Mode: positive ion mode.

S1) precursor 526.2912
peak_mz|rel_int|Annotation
53.039|0.08|C4H5+
55.055|0.07|C4H7+
62.060|0.09|C2H8NO+
67.055|0.24|C5H7+
79.055|0.22|C6H7+
82.083|0.06|
91.054|0.32|C7H7+
95.049|0.19|C6H7O+
98.984|0.14|H4O4P+
171.218|0.07|
224.768|0.06|
284.340|0.06|
296.316|0.06|
375.292|0.07|
385.276|0.14|C25H37O3+
508.281|0.22|
512.416|0.06|
526.294|1.00|precursor
Result: lysophosphatidylethanolamine; LPE 22:6; C27H44NO7P; [M+H]+. Double-bond position and branching are not determined. It comes off at 8.0 min. Energy setting: 53.

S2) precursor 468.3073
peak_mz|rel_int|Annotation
52.034|0.04|
55.055|0.11|C4H7+
57.034|0.07|C3H5O+
57.049|0.04|
57.070|0.39|C4H9+
58.066|0.16|C3H8N+
62.060|0.13|C2H8NO+
67.055|0.09|C5H7+
71.086|0.13|C5H11+
81.070|0.09|C6H9+
85.101|0.08|C6H13+
95.086|0.07|C7H11+
98.984|0.27|H4O4P+
101.950|0.04|
166.992|0.05|
296.295|0.13|C19H38NO+
327.289|0.27|C20H39O3+
407.257|0.07|C20H40O6P+
450.298|0.43|C22H45NO6P+
468.309|1.00|precursor
Result: LPE 17:0, C22H46NO7P, [M+H]+; lysophosphatidylethanolamine by its class-specific fragments. It comes off at 8.1 min. Energy setting: 53.

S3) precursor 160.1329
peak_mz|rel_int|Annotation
55.055|1.00|C4H7+
58.066|0.13|C3H8N+
59.050|0.25|C3H7O+
60.081|0.62|C3H10N+
83.049|0.11|C5H7O+
101.060|0.45|C5H9O2+
160.134|0.96|precursor
Result: The ion is C8H18NO2+. It comes off at 8.1 min. Energy setting: 53.

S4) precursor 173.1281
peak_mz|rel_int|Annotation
59.061|0.07|C2H7N2+
69.070|0.19|C5H9+
71.061|0.05|C3H7N2+
73.065|0.06|C4H9O+
86.097|1.00|C5H12N+
97.065|0.05|C6H9O+
127.123|0.29|C7H15N2+
132.102|0.06|C6H14NO2+
173.129|0.59|precursor
Result: Likely formula C8H16N2O2 ([M+H]+, ion C8H17N2O2+). Likely class: Carboxylic acids and derivatives. It comes off at 8.1 min. Energy setting: 53.
Ranked candidates for C8H16N2O2 [M+H]+: 0.13 CC(N)=NC(CC(C)C)C(=O)O (in silico); 0.87 none of these

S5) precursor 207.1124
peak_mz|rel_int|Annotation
79.055|0.23|C6H7+
91.055|0.10|C7H7+
93.070|0.08|C7H9+
95.049|0.16|C6H7O+
103.055|0.85|C8H7+
105.045|0.05|C6H5N2+
107.050|0.06|C7H7O+
120.081|1.00|C8H10N+
131.050|0.08|C9H7O+
161.108|0.09|C10H13N2+
207.113|0.37|precursor
Result: Likely formula C11H14N2O2 ([M+H]+, ion C11H15N2O2+). Likely class: Carboxylic acids and derivatives. It comes off at 8.0 min. Energy setting: 53.
Ranked candidates for C11H14N2O2 [M+H]+: 0.17 CC(N)=NC(Cc1ccccc1)C(=O)O (in silico); 0.83 none of these

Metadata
Species: Rattus norvegicus
Mass spectrometer: Thermo Q Exactive Orbitrap
Preparation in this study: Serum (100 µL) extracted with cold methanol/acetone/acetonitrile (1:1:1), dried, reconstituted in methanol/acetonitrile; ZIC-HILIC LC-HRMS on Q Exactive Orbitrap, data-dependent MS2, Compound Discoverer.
Health: control (group housed)
Treatment: vehicle (saline)
Material: serum
Time: 3 weeks treatment
This injection: group: Control
Study: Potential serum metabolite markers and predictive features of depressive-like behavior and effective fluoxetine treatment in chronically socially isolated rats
